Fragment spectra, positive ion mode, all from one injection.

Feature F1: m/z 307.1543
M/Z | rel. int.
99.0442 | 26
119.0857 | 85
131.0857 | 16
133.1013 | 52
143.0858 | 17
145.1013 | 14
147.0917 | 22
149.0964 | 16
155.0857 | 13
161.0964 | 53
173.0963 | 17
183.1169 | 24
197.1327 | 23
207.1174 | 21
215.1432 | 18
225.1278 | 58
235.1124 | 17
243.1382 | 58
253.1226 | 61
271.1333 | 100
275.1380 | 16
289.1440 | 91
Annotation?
No annotation. Retention time: 4.3 min.

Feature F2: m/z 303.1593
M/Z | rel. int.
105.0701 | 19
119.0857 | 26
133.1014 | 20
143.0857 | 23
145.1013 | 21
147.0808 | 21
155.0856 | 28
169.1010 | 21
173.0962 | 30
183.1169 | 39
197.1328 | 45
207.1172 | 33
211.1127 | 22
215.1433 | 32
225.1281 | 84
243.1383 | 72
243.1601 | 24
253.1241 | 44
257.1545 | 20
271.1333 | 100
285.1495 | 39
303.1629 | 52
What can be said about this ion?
No annotation. Retention time: 5.4 min.

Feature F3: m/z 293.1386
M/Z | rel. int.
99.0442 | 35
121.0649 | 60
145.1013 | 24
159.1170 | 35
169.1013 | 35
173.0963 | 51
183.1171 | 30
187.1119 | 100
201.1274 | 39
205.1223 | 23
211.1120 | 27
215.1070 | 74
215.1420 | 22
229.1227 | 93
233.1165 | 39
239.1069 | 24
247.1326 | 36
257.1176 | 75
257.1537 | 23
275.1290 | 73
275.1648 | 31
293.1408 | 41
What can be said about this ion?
Level 4: C16H21O5+. Retention time: 5.4 min.
Peaks:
99.0442 C5H7O2+ (C11H14O3 lost)
121.0649 C8H9O+ (C8H12O4 lost)
145.1013 C11H13+ (C5H8O5 lost)
159.1170 C12H15+ (C4H6O5 lost)
169.1013 C13H13+ (C3H8O5 lost)
173.0963 C12H13O+ (C4H8O4 lost)
183.1171 C14H15+ (C2H6O5 lost)
187.1119 C13H15O+ (C3H6O4 lost)
201.1274 C14H17O+ (C2H4O4 lost)
205.1223 C13H17O2+ (C3H4O3 lost)
211.1120 C15H15O+ (CH6O4 lost)
215.1070 C14H15O2+ (C2H6O3 lost)
229.1227 C15H17O2+ (CH2O2 + H2O lost)
239.1069 C16H15O2+ (3 H2O lost)
247.1326 C15H19O3+ (CH2O2 lost)
257.1176 C16H17O3+ (2 H2O lost)
275.1290 C16H19O4+ (H2O lost)
293.1408 precursor

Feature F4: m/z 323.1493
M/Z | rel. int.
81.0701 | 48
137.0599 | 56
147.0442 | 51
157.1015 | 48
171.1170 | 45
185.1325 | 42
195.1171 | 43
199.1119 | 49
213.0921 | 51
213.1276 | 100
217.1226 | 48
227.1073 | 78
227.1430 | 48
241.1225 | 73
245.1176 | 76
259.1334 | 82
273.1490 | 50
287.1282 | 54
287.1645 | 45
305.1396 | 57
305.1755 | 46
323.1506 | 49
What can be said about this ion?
Composition C17H23O6+; not identified further. Estimated probability 1.00. Retention time: 5.6 min.
Peaks:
81.0701 C6H9+
137.0599 C8H9O2+ (C9H14O4 lost)
147.0442 C9H7O2+ (C8H16O4 lost)
157.1015 C12H13+ (C5H10O6 lost)
171.1170 C13H15+ (C4H8O6 lost)
185.1325 C14H17+ (C3H6O6 lost)
195.1171 C15H15+ (C2H8O6 lost)
199.1119 C14H15O+ (C3H8O5 lost)
213.0921 C14H13O2+ (C3H10O4 lost)
213.1276 C15H17O+ (C2H6O5 lost)
217.1226 C14H17O2+ (C3H6O4 lost)
227.1073 C15H15O2+ (C2H8O4 lost)
227.1430 C16H19O+ (CH4O5 lost)
241.1225 C16H17O2+ (CH6O4 lost)
245.1176 C15H17O3+ (C2H6O3 lost)
259.1334 C16H19O3+ (CH2O2 + H2O lost)
287.1282 C17H19O4+ (2 H2O lost)
305.1396 C17H21O5+ (H2O lost)
323.1506 precursor

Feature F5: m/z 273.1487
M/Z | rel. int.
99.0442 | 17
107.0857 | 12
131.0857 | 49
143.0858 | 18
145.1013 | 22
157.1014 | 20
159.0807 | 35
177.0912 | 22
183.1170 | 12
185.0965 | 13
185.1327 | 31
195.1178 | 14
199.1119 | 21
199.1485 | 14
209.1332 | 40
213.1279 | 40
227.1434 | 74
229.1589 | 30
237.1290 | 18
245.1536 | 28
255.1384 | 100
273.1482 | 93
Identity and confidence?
Level 3: related to the [M+H-2H2O]+ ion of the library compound, C=C1C(=O)OC2C1CCC(C)C(CCC(=O)O)C2(C)O, with +C2H2 (+26.0157 Da). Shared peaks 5, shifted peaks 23. Ion formula C17H21O3+. The formula is firmer than the structure. Retention time: 5.8 min.
Peaks:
107.0857 C8H11+ (C9H10O3 lost)
131.0857 C10H11+ (C7H10O3 lost)
143.0858 C11H11+ (C6H10O3 lost)
145.1013 C11H13+ (C6H8O3 lost)
157.1014 C12H13+ (C5H8O3 lost)
159.0807 C11H11O+ (C6H10O2 lost)
183.1170 C14H15+ (C3H6O3 lost)
185.0965 C13H13O+ (C4H8O2 lost)
185.1327 C14H17+ (C3H4O3 lost)
195.1178 C15H15+ (C2H6O3 lost)
199.1119 C14H15O+ (C3H6O2 lost)
199.1485 C15H19+ (C2H2O3 lost)
209.1332 C16H17+ (CH2O2 + H2O lost)
213.1279 C15H17O+ (C2H4O2 lost)
227.1434 C16H19O+ (CH2O2 lost)
245.1536 C16H21O2+ (CO lost)
255.1384 C17H19O2+ (H2O lost)
273.1482 precursor

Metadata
Source given for the study: environmental samples
Instrument: Q Exactive
Study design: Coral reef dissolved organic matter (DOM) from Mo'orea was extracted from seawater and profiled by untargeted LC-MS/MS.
Setting: coral reef, Mo'orea
Material: seawater DOM (PPL extract)
Method: Q Exactive LC-MS/MS, PPL extract
Study: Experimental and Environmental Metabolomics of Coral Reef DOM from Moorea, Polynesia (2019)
